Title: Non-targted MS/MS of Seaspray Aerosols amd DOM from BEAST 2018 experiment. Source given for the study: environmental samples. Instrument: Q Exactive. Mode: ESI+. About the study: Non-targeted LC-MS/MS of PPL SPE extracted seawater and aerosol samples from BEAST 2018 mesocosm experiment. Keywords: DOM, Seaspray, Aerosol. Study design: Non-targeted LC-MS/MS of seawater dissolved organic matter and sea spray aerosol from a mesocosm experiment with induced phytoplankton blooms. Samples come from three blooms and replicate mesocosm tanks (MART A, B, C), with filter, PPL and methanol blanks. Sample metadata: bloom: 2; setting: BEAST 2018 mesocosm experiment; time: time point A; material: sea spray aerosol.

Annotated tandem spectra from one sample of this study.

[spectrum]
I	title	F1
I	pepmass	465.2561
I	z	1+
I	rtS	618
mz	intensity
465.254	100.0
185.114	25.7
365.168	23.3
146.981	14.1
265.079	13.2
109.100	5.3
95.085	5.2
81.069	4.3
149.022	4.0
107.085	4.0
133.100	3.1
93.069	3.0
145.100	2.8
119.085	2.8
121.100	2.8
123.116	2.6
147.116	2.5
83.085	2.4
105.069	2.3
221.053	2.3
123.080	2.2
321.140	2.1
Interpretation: Ion C20H43NaO8P+, likely [M+Na]+ of C20H43O8P; structure open. Class: Organic phosphoric acids and derivatives.
Annotated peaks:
  m/z 81.069 C6H9+
  m/z 83.085 C6H11+
  m/z 93.069 C7H9+
  m/z 95.085 C7H11+
  m/z 105.069 C8H9+
  m/z 107.085 C8H11+
  m/z 109.100 C8H13+
  m/z 119.085 C9H11+
  m/z 121.100 C9H13+
  m/z 123.080 C8H11O+
  m/z 123.116 C9H15+
  m/z 133.100 C10H13+
  m/z 145.100 C11H13+
  m/z 146.981 C2H5NaO4P+
  m/z 147.116 C11H15+
  m/z 149.022 C8H5O3+
  m/z 185.114 C8H18NaO3+
  m/z 221.053 C6H15NaO5P+
  m/z 265.079 C8H19NaO6P+
  m/z 365.168 C14H31NaO7P+ (C6H12O lost)
  m/z 465.254 precursor

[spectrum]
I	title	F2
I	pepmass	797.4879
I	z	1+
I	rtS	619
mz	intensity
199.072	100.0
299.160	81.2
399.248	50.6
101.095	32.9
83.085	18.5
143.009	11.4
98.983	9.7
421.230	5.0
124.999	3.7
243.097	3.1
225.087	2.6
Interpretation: Ion formula C36H79O14P2+; adduct and structure open. Class: Organic phosphoric acids and derivatives.
Annotated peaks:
  m/z 83.085 C6H11+
  m/z 98.983 H4O4P+
  m/z 101.095 C6H13O+
  m/z 143.009 C2H8O5P+
  m/z 199.072 C6H16O5P+
  m/z 299.160 C12H28O6P+
  m/z 399.248 C18H40O7P+

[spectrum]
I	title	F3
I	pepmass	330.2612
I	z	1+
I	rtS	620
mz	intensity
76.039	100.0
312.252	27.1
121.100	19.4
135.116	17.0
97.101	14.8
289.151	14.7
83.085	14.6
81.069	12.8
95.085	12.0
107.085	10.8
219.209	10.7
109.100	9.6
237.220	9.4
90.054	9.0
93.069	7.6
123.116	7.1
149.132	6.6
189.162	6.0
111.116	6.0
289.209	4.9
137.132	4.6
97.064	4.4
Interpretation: Formula C18H35NO4, ion [M+H]+. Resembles 3-hydroxyhexadecanoyl glycine (CCCCCCCCCCCCCC(O)CC(=O)NCC(=O)O) but not peak for peak; possibly an isomer. Branching and double-bond position are not determined by this spectrum. Class: Carboxylic acids and derivatives.
Annotated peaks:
  m/z 76.039 C2H6NO2+
  m/z 81.069 C6H9+
  m/z 83.085 C6H11+
  m/z 93.069 C7H9+
  m/z 95.085 C7H11+
  m/z 97.064 C6H9O+
  m/z 97.101 C7H13+
  m/z 107.085 C8H11+
  m/z 109.100 C8H13+
  m/z 111.116 C8H15+
  m/z 121.100 C9H13+
  m/z 123.116 C9H15+
  m/z 135.116 C10H15+ (C8H21NO4 lost)
  m/z 137.132 C10H17+ (C8H19NO4 lost)
  m/z 149.132 C11H17+ (C7H19NO4 lost)
  m/z 219.209 C16H27+ (C2H9NO4 lost)
  m/z 237.220 C16H29O+ (C2H7NO3 lost)
  m/z 312.252 C18H34NO3+ (H2O lost)
